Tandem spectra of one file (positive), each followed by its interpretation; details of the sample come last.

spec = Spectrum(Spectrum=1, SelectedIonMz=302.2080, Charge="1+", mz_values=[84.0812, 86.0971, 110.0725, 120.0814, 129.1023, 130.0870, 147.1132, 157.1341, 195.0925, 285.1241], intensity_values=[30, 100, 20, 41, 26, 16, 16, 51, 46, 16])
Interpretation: C14H28N3O4+; most likely C14H27N3O4 as [M+H]+. No structure assigned. Estimated probability 0.93. Observed at 170 s.
Candidates for C14H27N3O4 [M+H]+, with the chance of each: 0.12 Ala-Leu-Val, CC(C)CC(NC(=O)C(C)N)C(=O)NC(C(=O)O)C(C)C; 0.11 Ala-Ile-Val, CCC(C)C(NC(=O)C(C)N)C(=O)NC(C(=O)O)C(C)C; 0.03 Leu-Ala-Val, CC(C)CC(N)C(=O)NC(C)C(=O)NC(C(=O)O)C(C)C; 0.74 not listed
Peaks: 157.1341: C8H17N2O+; 147.1132: C6H15N2O2+; 130.0870: C6H12NO2+; 129.1023: C6H13N2O+; 120.0814: C8H10N+; 110.0725: C5H8N3+; 86.0971: C5H12N+; 84.0812: C5H10N+

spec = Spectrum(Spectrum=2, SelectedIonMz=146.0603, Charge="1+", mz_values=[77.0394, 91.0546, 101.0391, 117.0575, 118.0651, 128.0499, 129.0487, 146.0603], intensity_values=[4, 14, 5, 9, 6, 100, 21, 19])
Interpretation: Ion formula C9H8NO+; adduct and structure open. Likely class: Isoquinolines and derivatives. Estimated probability 1.00. Observed at 174 s.
Peaks: 146.0603: C9H8NO+ (precursor); 128.0499: C9H6N+ (loss of H2O); 118.0651: C8H8N+ (loss of CO); 101.0391: C8H5+ (loss of CH3NO); 91.0546: C7H7+ (loss of C2HNO); 77.0394: C6H5+ (loss of C3H3NO)

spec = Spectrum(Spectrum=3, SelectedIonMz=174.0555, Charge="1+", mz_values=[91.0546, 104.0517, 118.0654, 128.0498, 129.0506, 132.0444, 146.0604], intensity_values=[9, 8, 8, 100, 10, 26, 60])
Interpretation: Ion formula C10H8NO2+; adduct and structure open. Likely class: Indoles and derivatives. Estimated probability 1.00. Observed at 175 s.
Candidates for C10H9NO3 [M+H-H2O]+, with the chance of each: 0.30 (2-oxo-2,3-dihydro-1H-indol-3-yl)acetic acid, O=C(O)CC1C(O)=Nc2ccccc21; 0.70 not listed
Peaks: 146.0604: C9H8NO+ (loss of CO); 132.0444: C8H6NO+ (loss of C2H2O); 128.0498: C9H6N+ (loss of CH2O2); 118.0654: C8H8N+ (loss of C2O2); 91.0546: C7H7+ (loss of C3HNO2)

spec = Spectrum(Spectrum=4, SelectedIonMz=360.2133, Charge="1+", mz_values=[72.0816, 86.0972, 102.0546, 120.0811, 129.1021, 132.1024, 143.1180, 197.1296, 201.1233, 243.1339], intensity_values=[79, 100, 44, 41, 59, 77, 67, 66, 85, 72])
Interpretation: C16H30N3O6+; most likely C16H29N3O6 as [M+H]+. No structure assigned. Estimated probability 0.99. Observed at 179 s.
Candidates for C16H29N3O6 [M+H]+, with the chance of each: 0.06 Glu-Val-Leu, CC(C)CC(NC(=O)C(NC(=O)C(N)CCC(=O)O)C(C)C)C(=O)O; 0.05 Val-Glu-Leu, CC(C)CC(NC(=O)C(CCC(=O)O)NC(=O)C(N)C(C)C)C(=O)O; 0.05 Glu-Ile-Val, CCC(C)C(NC(=O)C(N)CCC(=O)O)C(=O)NC(C(=O)O)C(C)C; 0.04 Ile-Glu-Val, CCC(C)C(N)C(=O)NC(CCC(=O)O)C(=O)NC(C(=O)O)C(C)C; 0.03 Glu-Leu-Val, CC(C)CC(NC(=O)C(N)CCC(=O)O)C(=O)NC(C(=O)O)C(C)C; 0.77 not listed
Peaks: 243.1339: C11H19N2O4+; 201.1233: C9H17N2O3+; 197.1296: C10H17N2O2+; 143.1180: C7H15N2O+; 132.1024: C6H14NO2+; 129.1021: C6H13N2O+; 120.0811: C8H10N+; 102.0546: C4H8NO2+; 86.0972: C5H12N+; 72.0816: C4H10N+

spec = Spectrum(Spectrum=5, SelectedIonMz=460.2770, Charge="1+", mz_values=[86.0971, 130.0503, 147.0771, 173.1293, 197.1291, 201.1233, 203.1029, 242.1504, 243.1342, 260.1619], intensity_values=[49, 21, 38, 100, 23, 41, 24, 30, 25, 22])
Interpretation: C20H38N5O7+; most likely C20H37N5O7 as [M+H]+. No structure assigned. Estimated probability 0.94. Observed at 181 s.
Peaks: 260.1619: C11H22N3O4+; 243.1342: C11H19N2O4+; 242.1504: C11H20N3O3+; 203.1029: C8H15N2O4+; 201.1233: C9H17N2O3+; 197.1291: C10H17N2O2+; 173.1293: C8H17N2O2+; 147.0771: C5H11N2O3+; 130.0503: C5H8NO3+; 86.0971: C5H12N+

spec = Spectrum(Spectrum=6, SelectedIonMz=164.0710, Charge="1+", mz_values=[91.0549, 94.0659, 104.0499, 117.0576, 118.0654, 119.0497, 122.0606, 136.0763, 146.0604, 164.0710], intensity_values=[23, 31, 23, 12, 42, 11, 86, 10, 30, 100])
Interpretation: C9H10NO2+; most likely C9H9NO2 as [M+H]+. No structure assigned. Estimated probability 0.97. Observed at 184 s.
Candidates for C9H9NO2 [M+H]+, with the chance of each: 0.25 O=C1CCc2cccc(O)c2N1; 0.11 5-hydroxy-3,4-dihydro-2(1h)-quinolinone, O=C1CCc2c(O)cccc2N1; 0.06 O=C1CCc2cc(O)ccc2N1; 0.58 not listed
Peaks: 164.0710: C9H10NO2+ (precursor); 146.0604: C9H8NO+ (loss of H2O); 136.0763: C8H10NO+ (loss of CO); 122.0606: C7H8NO+ (loss of C2H2O); 119.0497: C8H7O+ (loss of CH3NO); 118.0654: C8H8N+ (loss of CH2O2); 117.0576: C8H7N+•; 104.0499: C7H6N+ (loss of C2H4O2); 94.0659: C6H8N+ (loss of C3H2O2); 91.0549: C7H7+ (loss of C2H3NO2)

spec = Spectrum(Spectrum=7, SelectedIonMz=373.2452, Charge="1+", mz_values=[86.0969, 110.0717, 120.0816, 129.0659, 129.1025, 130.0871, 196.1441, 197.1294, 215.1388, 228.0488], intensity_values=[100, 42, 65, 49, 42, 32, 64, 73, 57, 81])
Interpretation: C17H33N4O5+; most likely C17H32N4O5 as [M+H]+. No structure assigned. Estimated probability 0.94. Observed at 186 s.
Peaks: 215.1388: C10H19N2O3+; 197.1294: C10H17N2O2+; 196.1441: C10H18N3O+; 130.0871: C6H12NO2+; 129.1025: C6H13N2O+; 129.0659: C5H9N2O2+; 120.0816: C8H10N+; 110.0717: C5H8N3+; 86.0969: C5H12N+

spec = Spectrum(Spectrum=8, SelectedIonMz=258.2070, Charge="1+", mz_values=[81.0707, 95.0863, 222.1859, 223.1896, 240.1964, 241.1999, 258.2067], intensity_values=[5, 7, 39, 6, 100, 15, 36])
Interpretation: C14H28NO3+; most likely C14H27NO3 as [M+H]+. No structure assigned. Estimated probability 0.94. Observed at 190 s.
Candidates for C14H27NO3 [M+H]+, with the chance of each: 0.21 CC1NC(CCCCCCCC(=O)O)CCC1O; 0.79 not listed
Peaks: 258.2067: C14H28NO3+ (precursor); 240.1964: C14H26NO2+ (loss of H2O); 222.1859: C14H24NO+ (loss of 2 H2O); 95.0863: C7H11+; 81.0707: C6H9+

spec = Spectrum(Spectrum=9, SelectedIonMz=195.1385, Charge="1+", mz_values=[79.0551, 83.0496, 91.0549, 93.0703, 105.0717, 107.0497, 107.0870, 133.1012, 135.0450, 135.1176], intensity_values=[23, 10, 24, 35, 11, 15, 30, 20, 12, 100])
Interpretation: Ion formula C12H19O2+; adduct and structure open. Estimated probability 1.00. Observed at 194 s.
Peaks: 135.1176: C10H15+ (loss of C2H4O2); 133.1012: C10H13+ (loss of C2H6O2); 107.0497: C7H7O+ (loss of C5H12O); 93.0703: C7H9+; 91.0549: C7H7+; 83.0496: C5H7O+; 79.0551: C6H7+

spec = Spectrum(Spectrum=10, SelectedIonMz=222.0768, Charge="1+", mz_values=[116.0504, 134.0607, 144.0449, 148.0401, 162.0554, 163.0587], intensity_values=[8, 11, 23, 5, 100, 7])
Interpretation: C11H12NO4+; most likely C11H11NO4 as [M+H]+. No structure assigned. Likely class: Indoles and derivatives. Estimated probability 0.99. Observed at 196 s.
Candidates for C11H11NO4 [M+H]+, with the chance of each: 0.11 Methyl 5-hydroxyoxindole-3-acetate, COC(=O)CC1C(=O)Nc2ccc(O)cc21; 0.05 3,5-dihydroxy-3-(2-oxopropyl)-1H-indol-2-one, CC(=O)CC1(O)C(=O)Nc2ccc(O)cc21; 0.84 not listed
Peaks: 162.0554: C9H8NO2+ (loss of C2H4O2); 148.0401: C8H6NO2+ (loss of C3H6O2); 144.0449: C9H6NO+ (loss of C2H6O3); 134.0607: C8H8NO+ (loss of C3H4O3); 116.0504: C8H6N+

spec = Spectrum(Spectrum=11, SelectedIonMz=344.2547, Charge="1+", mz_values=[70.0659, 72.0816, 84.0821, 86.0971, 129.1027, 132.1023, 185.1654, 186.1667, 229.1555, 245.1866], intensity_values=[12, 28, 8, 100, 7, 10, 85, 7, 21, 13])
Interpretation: C17H34N3O4+; most likely C17H33N3O4 as [M+H]+. No structure assigned. Estimated probability 0.94. Observed at 199 s.
Peaks: 245.1866: C12H25N2O3+ (loss of C5H9NO); 229.1555: C11H21N2O3+; 185.1654: C10H21N2O+; 132.1023: C6H14NO2+; 129.1027: C6H13N2O+; 86.0971: C5H12N+; 72.0816: C4H10N+; 70.0659: C4H8N+

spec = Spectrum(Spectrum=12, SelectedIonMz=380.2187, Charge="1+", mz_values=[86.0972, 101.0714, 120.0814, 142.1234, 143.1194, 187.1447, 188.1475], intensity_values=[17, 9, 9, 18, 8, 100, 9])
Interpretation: C19H30N3O5+; most likely C19H29N3O5 as [M+H]+. No structure assigned. Likely class: Polypeptides. Estimated probability 0.99. Observed at 201 s.
Candidates for C19H29N3O5 [M+H]+, with the chance of each: 0.44 Thr-Ile-Phe, CCC(C)C(NC(=O)C(N)C(C)O)C(=O)NC(Cc1ccccc1)C(=O)O; 0.07 Thr-Leu-Phe, CC(C)CC(NC(=O)C(N)C(C)O)C(=O)NC(Cc1ccccc1)C(=O)O; 0.49 not listed
Peaks: 187.1447: C9H19N2O2+; 142.1234: C8H16NO+; 120.0814: C8H10N+; 101.0714: C4H9N2O+; 86.0972: C5H12N+

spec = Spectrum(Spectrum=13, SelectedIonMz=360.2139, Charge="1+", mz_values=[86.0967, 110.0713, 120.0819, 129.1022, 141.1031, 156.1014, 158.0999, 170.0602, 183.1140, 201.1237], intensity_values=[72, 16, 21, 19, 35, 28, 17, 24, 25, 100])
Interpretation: C16H30N3O6+; most likely C16H29N3O6 as [M+H]+. No structure assigned. Likely class: Polypeptides. Estimated probability 0.96. Observed at 201 s.
Peaks: 201.1237: C9H17N2O3+; 183.1140: C9H15N2O2+; 170.0602: C11H8NO+; 156.1014: C8H14NO2+; 141.1031: C7H13N2O+; 129.1022: C6H13N2O+; 120.0819: C8H10N+; 110.0713: C5H8N3+; 86.0967: C5H12N+

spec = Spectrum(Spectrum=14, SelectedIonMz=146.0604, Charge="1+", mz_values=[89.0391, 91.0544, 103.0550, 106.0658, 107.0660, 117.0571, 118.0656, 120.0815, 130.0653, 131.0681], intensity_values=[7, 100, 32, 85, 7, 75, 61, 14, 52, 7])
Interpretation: Ion formula C9H8NO+; adduct and structure open. Estimated probability 0.99. Observed at 207 s.
Peaks: 118.0656: C8H8N+ (loss of CO); 117.0571: C8H7N+•; 103.0550: C8H7+ (loss of HNCO); 91.0544: C7H7+ (loss of C2HNO); 89.0391: C7H5+ (loss of C2H3NO)

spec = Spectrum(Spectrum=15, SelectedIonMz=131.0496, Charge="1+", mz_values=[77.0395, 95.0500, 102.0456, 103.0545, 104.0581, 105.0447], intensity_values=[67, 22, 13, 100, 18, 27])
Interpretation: Ion formula C9H7O+; adduct and structure open. Estimated probability 1.00. Observed at 212 s.
Peaks: 103.0545: C8H7+ (loss of CO); 102.0456: C8H6+•; 77.0395: C6H5+ (loss of C3H2O)

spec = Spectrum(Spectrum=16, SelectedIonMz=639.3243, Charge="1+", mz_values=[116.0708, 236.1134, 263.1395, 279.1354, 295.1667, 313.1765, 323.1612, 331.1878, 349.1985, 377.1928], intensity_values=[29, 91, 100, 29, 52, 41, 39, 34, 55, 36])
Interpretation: C30H47N4O11+; most likely C30H46N4O11 as [M+H]+. No structure assigned. Likely class: Carboxylic acids and derivatives. Estimated probability 0.91. Observed at 212 s.
Candidates for C30H46N4O11 [M+H]+, with the chance of each: 0.09 CC(C)CC(NC(=O)C(NCC(=O)C(O)C(O)C(O)CO)C(C)O)C(=O)NC(Cc1ccccc1)C(=O)N1CCCC1C(=O)O (in silico); 0.09 CCC(C)C(NC(=O)C(NCC(=O)C(O)C(O)C(O)CO)C(C)O)C(=O)NC(Cc1ccccc1)C(=O)N1CCCC1C(=O)O (in silico); 0.82 not listed
Peaks: 377.1928: C16H29N2O8+; 349.1985: C15H29N2O7+; 331.1878: C15H27N2O6+; 323.1612: C16H23N2O5+; 313.1765: C15H25N2O5+; 295.1667: C15H23N2O4+; 279.1354: C14H19N2O4+; 263.1395: C14H19N2O3+; 236.1134: C9H18NO6+; 116.0708: C5H10NO2+

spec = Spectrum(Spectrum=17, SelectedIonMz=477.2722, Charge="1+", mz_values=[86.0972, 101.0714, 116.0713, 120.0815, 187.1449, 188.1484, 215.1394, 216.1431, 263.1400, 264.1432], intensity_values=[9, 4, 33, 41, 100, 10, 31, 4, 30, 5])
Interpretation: C24H37N4O6+; most likely C24H36N4O6 as [M+H]+. No structure assigned. Likely class: Polypeptides. Estimated probability 0.98. Observed at 215 s.
Candidates for C24H36N4O6 [M+H]+, with the chance of each: 0.13 CCC(C)C(NC(=O)C(N)C(C)O)C(=O)NC(Cc1ccccc1)C(=O)N1CCCC1C(=O)O (in silico); 0.08 CC(C)CC(NC(=O)C(N)C(C)O)C(=O)NC(Cc1ccccc1)C(=O)N1CCCC1C(=O)O (in silico); 0.79 not listed
Peaks: 263.1400: C14H19N2O3+; 215.1394: C10H19N2O3+; 187.1449: C9H19N2O2+; 120.0815: C8H10N+; 116.0713: C5H10NO2+; 101.0714: C4H9N2O+; 86.0972: C5H12N+

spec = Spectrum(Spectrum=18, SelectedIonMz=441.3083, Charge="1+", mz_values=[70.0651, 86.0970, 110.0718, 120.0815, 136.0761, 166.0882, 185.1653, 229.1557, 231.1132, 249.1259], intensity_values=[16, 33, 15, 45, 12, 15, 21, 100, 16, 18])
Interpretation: C22H41N4O5+; most likely C22H40N4O5 as [M+H]+. No structure assigned. Estimated probability 0.95. Observed at 215 s.
Peaks: 231.1132: C13H15N2O2+; 229.1557: C11H21N2O3+; 185.1653: C10H21N2O+; 136.0761: C8H10NO+; 120.0815: C8H10N+; 110.0718: C5H8N3+; 86.0970: C5H12N+; 70.0651: C4H8N+

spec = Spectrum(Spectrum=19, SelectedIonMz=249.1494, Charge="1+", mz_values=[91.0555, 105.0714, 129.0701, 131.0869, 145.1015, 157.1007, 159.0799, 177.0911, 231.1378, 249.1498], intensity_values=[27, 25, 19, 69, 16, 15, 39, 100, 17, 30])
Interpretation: C15H21O3+; most likely C15H20O3 as [M+H]+. No structure assigned. Estimated probability 0.83. Observed at 218 s.
Peaks: 249.1498: C15H21O3+ (precursor); 231.1378: C15H19O2+ (loss of H2O); 177.0911: C11H13O2+ (loss of C4H8O); 159.0799: C11H11O+ (loss of C4H10O2); 157.1007: C12H13+ (loss of C3H8O3); 145.1015: C11H13+; 131.0869: C10H11+; 129.0701: C10H9+; 91.0555: C7H7+

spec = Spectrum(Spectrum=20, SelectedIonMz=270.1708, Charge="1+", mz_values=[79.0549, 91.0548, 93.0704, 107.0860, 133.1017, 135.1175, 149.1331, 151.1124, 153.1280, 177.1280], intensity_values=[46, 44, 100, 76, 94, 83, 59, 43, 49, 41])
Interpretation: Ion formula C14H24NO4+; adduct and structure open. Likely class: Carboxylic acids and derivatives. Estimated probability 0.99. Observed at 226 s.
Peaks: 177.1280: C12H17O+ (loss of C2H7NO3); 153.1280: C10H17O+; 151.1124: C10H15O+; 149.1331: C11H17+; 135.1175: C10H15+; 133.1017: C10H13+; 107.0860: C8H11+; 93.0704: C7H9+; 91.0548: C7H7+; 79.0549: C6H7+

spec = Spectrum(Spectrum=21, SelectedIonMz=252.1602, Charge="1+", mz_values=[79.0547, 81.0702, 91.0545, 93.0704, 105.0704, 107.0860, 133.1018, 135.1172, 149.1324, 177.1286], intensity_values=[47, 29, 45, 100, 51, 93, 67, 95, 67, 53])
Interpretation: Ion formula C14H22NO3+; adduct and structure open. Likely class: Carboxylic acids and derivatives. Estimated probability 0.99. Observed at 227 s.
Peaks: 177.1286: C12H17O+ (loss of C2H5NO2); 149.1324: C11H17+; 135.1172: C10H15+; 133.1018: C10H13+; 107.0860: C8H11+; 105.0704: C8H9+; 93.0704: C7H9+; 91.0545: C7H7+; 81.0702: C6H9+; 79.0547: C6H7+

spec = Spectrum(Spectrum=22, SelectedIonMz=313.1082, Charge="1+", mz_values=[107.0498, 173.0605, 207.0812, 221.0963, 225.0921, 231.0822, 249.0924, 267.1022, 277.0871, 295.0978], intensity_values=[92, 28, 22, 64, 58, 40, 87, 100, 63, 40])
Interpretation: C18H17O5+; most likely C18H16O5 as [M+H]+. No structure assigned. Estimated probability 0.88. Observed at 231 s.
Peaks: 295.0978: C18H15O4+ (loss of H2O); 277.0871: C18H13O3+ (loss of 2 H2O); 267.1022: C17H15O3+ (loss of CH2O2); 249.0924: C17H13O2+ (loss of CH2O2 + H2O); 231.0822: C17H11O+ (loss of CH6O4); 225.0921: C15H13O2+ (loss of C3H4O3); 221.0963: C16H13O+ (loss of C2H4O4); 207.0812: C15H11O+; 173.0605: C11H9O2+; 107.0498: C7H7O+

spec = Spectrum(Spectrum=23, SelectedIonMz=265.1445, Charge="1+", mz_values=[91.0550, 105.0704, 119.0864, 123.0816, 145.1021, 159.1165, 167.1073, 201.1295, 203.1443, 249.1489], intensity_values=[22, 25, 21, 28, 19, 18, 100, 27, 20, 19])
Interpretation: Ion formula C15H21O4+; adduct and structure open. Estimated probability 1.00. Observed at 231 s.
Peaks: 203.1443: C14H19O+ (loss of CH2O3); 167.1073: C10H15O2+ (loss of C5H6O2); 159.1165: C12H15+; 145.1021: C11H13+; 123.0816: C8H11O+; 119.0864: C9H11+; 105.0704: C8H9+; 91.0550: C7H7+

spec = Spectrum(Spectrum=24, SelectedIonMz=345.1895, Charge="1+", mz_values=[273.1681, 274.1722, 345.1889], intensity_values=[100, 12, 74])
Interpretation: C15H30NaO7+; most likely C15H30O7 as [M+Na]+. No structure assigned. Estimated probability 0.95. Observed at 237 s.
Candidates for C15H30O7 [M+Na]+, with the chance of each: 0.22 CC(O)COC(C)COC(C)COC(C)COCCC(=O)O; 0.12 CC(O)COC(C)COC(C)COC(C)COC(C)C(=O)O (in silico); 0.07 CCCCOCCOCCOCCOCCOCCC(=O)O; 0.59 not listed
Peaks: 345.1889: C15H30NaO7+ (precursor); 273.1681: C12H26NaO5+ (loss of C3H4O2)

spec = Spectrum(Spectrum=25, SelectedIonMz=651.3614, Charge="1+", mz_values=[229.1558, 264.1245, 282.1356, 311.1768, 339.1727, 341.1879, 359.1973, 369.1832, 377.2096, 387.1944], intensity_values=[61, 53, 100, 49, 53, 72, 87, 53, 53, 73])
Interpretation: C32H51N4O10+; most likely C32H50N4O10 as [M+H]+. No structure assigned. Likely class: Carboxylic acids and derivatives. Estimated probability 0.90. Observed at 237 s.
Candidates for C32H50N4O10 [M+H]+, with the chance of each: 0.18 CC(C)CC(NC(=O)C(Cc1ccccc1)NCC(=O)C(O)C(O)C(O)CO)C(=O)NC(CC(C)C)C(=O)N1CCCC1C(=O)O (in silico); 0.82 not listed
Peaks: 387.1944: C21H27N2O5+; 377.2096: C20H29N2O5+; 369.1832: C21H25N2O4+; 359.1973: C20H27N2O4+; 341.1879: C20H25N2O3+; 339.1727: C20H23N2O3+; 311.1768: C19H23N2O2+; 282.1356: C14H20NO5+; 264.1245: C14H18NO4+; 229.1558: C11H21N2O3+

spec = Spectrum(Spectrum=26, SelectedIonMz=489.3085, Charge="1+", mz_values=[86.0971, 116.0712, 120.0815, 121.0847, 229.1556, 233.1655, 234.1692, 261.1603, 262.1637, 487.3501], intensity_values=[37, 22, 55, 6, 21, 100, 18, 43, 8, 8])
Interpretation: C26H41N4O5+; most likely C26H40N4O5 as [M+H]+. No structure assigned. Likely class: Polypeptides. Estimated probability 0.99. Observed at 239 s.
Peaks: 261.1603: C15H21N2O2+; 233.1655: C14H21N2O+; 229.1556: C11H21N2O3+; 120.0815: C8H10N+; 116.0712: C5H10NO2+; 86.0971: C5H12N+

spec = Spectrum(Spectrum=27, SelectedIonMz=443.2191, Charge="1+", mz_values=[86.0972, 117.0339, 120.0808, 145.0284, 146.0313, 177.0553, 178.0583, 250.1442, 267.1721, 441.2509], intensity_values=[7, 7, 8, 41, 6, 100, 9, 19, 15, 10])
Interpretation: Ion formula C24H31N2O6+; adduct and structure open. Likely class: Cinnamic acids and derivatives. Estimated probability 0.95. Observed at 246 s.
Peaks: 267.1721: C14H23N2O3+; 250.1442: C14H20NO3+; 177.0553: C10H9O3+; 145.0284: C9H5O2+; 120.0808: C8H10N+; 117.0339: C8H5O+; 86.0972: C5H12N+

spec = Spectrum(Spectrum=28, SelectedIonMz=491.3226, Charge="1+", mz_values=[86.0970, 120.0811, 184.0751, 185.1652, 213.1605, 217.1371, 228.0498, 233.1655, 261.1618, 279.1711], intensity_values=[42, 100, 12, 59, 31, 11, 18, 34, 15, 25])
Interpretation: C26H43N4O5+; most likely C26H42N4O5 as [M+H]+. No structure assigned. Likely class: Polypeptides. Estimated probability 0.94. Observed at 246 s.
Peaks: 279.1711: C15H23N2O3+; 261.1618: C15H21N2O2+; 233.1655: C14H21N2O+; 228.0498: C7H8N4O5+•; 213.1605: C11H21N2O2+; 185.1652: C10H21N2O+; 120.0811: C8H10N+; 86.0970: C5H12N+

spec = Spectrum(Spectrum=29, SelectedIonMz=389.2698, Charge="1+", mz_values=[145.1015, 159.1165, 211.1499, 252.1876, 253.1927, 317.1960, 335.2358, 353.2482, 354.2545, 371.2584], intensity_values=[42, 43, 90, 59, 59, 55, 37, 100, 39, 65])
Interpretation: The ion is best explained as C24H37O4+. Observed at 248 s.
Peaks: 371.2584: C24H35O3+ (loss of H2O); 353.2482: C24H33O2+ (loss of 2 H2O); 335.2358: C24H31O+ (loss of 3 H2O); 252.1876: C19H24+•; 211.1499: C16H19+; 159.1165: C12H15+; 145.1015: C11H13+

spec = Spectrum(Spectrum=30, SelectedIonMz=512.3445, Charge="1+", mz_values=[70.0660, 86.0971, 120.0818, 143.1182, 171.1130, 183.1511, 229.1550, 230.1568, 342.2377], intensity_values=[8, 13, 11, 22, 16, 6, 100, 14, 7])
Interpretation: C25H46N5O6+; most likely C25H45N5O6 as [M+H]+. No structure assigned. Estimated probability 0.93. Observed at 248 s.
Peaks: 229.1550: C11H21N2O3+; 171.1130: C8H15N2O2+; 143.1182: C7H15N2O+; 120.0818: C8H10N+; 86.0971: C5H12N+; 70.0660: C4H8N+

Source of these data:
Sample origin: Mus musculus
Mass spectrometer: maXis
Preparation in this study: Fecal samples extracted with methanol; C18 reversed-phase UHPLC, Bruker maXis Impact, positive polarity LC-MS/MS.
Material: feces
Extract: methanol
Method: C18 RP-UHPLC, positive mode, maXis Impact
Dataset: SEED Mouse Fecal
